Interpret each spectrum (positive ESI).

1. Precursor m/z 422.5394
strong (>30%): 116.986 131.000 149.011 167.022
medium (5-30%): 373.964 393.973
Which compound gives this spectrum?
Not annotated. Retention 416 s.

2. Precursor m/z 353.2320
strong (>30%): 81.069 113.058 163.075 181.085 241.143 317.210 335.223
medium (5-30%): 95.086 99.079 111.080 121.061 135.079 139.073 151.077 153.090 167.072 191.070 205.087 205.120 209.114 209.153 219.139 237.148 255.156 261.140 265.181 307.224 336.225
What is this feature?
Composition C20H33O5+; not identified further. Retention 457 s.
Peak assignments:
  81.069 C6H9+
  95.086 C7H11+
  99.079 C6H11O+
  111.080 C7H11O+
  113.058 C6H9O2+
  135.079 C9H11O+
  153.090 C9H13O2+
  163.075 C10H11O2+ (C10H22O3 lost)
  181.085 C10H13O3+ (C10H20O2 lost)
  191.070 C11H11O3+ (C9H22O2 lost)
  205.120 C13H17O2+ (C7H16O3 lost)
  209.153 C13H21O2+ (C7H12O3 lost)
  237.148 C14H21O3+ (C6H12O2 lost)
  241.143 C13H21O4+ (C7H12O lost)
  307.224 C19H31O3+ (CH2O2 lost)
  317.210 C20H29O3+ (2 H2O lost)

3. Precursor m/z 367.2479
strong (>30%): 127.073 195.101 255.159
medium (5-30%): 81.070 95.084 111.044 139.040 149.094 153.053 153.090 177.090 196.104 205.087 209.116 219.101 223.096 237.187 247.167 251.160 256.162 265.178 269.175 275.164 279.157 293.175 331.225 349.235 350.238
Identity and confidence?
C21H35O5+; most likely C21H34O5 as [M+H]+. No structure assigned. Retention 474 s.
Structure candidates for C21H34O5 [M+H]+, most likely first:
  CC(C)CCC(=O)C1(O)C(O)=C(C(=O)CC(C)C)C(=O)C1CCC(C)C: 0.21
  CCC(C)C(=O)C1=C(O)C(CCC(C)C)=C(O)C(O)(CCC(C)C)C1=O: 0.16
  CC(C)CCC1C(=O)C(C(=O)CC(C)C)=C(O)C(O)(CCC(C)C)C1=O: 0.05
  CCC(C)C(=O)C1=C(O)C(O)(C(=O)CCC(C)C)C(CCC(C)C)C1=O (in silico): 0.03
  other: 0.55
Peak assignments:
  81.070 C6H9+
  95.084 C7H11+
  111.044 C6H7O2+
  149.094 C10H13O+
  153.090 C9H13O2+
  177.090 C11H13O2+ (C10H22O3 lost)
  195.101 C11H15O3+ (C10H20O2 lost)
  209.116 C12H17O3+ (C9H18O2 lost)
  223.096 C12H15O4+ (C9H20O lost)
  247.167 C16H23O2+ (C5H12O3 lost)
  255.159 C14H23O4+ (C7H12O lost)
  265.178 C16H25O3+ (C5H10O2 lost)
  279.157 C16H23O4+ (C5H12O lost)
  293.175 C17H25O4+ (C4H10O lost)
  331.225 C21H31O3+ (2 H2O lost)
  349.235 C21H33O4+ (H2O lost)

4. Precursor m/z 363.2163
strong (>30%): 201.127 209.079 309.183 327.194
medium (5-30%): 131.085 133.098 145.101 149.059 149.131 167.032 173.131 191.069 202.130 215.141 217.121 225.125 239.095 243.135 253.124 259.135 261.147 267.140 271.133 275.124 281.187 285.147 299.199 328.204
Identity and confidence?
C21H31O5+; most likely C21H30O5 as [M+H]+. No structure assigned. Retention 388 s.
Structure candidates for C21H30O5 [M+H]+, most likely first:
  C=C(C)C1CC2(O)C(CC3C(=O)C(C(=O)CC(C)C)=C(O)C32O)C1(C)C: 0.10
  other: 0.90
Peak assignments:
  131.085 C10H11+
  145.101 C11H13+
  149.059 C9H9O2+
  149.131 C11H17+
  167.032 C8H7O4+ (C13H24O lost)
  173.131 C13H17+ (C8H14O5 lost)
  191.069 C11H11O3+ (C10H20O2 lost)
  201.127 C14H17O+ (C7H14O4 lost)
  209.079 C11H13O4+ (C10H18O lost)
  215.141 C15H19O+ (C6H12O4 lost)
  217.121 C14H17O2+ (C7H14O3 lost)
  243.135 C16H19O2+ (C5H12O3 lost)
  261.147 C16H21O3+ (C5H10O2 lost)
  281.187 C20H25O+ (CH6O4 lost)
  285.147 C18H21O3+ (C3H10O2 lost)
  299.199 C20H27O2+ (CH2O2 + H2O lost)
  309.183 C21H25O2+ (3 H2O lost)
  327.194 C21H27O3+ (2 H2O lost)

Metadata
Source given for the study: food metagenome
MS platform: maXis
Study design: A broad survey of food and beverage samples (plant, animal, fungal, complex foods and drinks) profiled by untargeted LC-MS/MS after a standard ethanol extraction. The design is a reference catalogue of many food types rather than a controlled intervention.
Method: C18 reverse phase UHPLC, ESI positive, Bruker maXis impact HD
Extract: ethanol-water (9:1)
Material: beverage
Setting: liquid
Food category: beverage_alcoholic
Study: GFOP - Food - Beverage - Data set 1
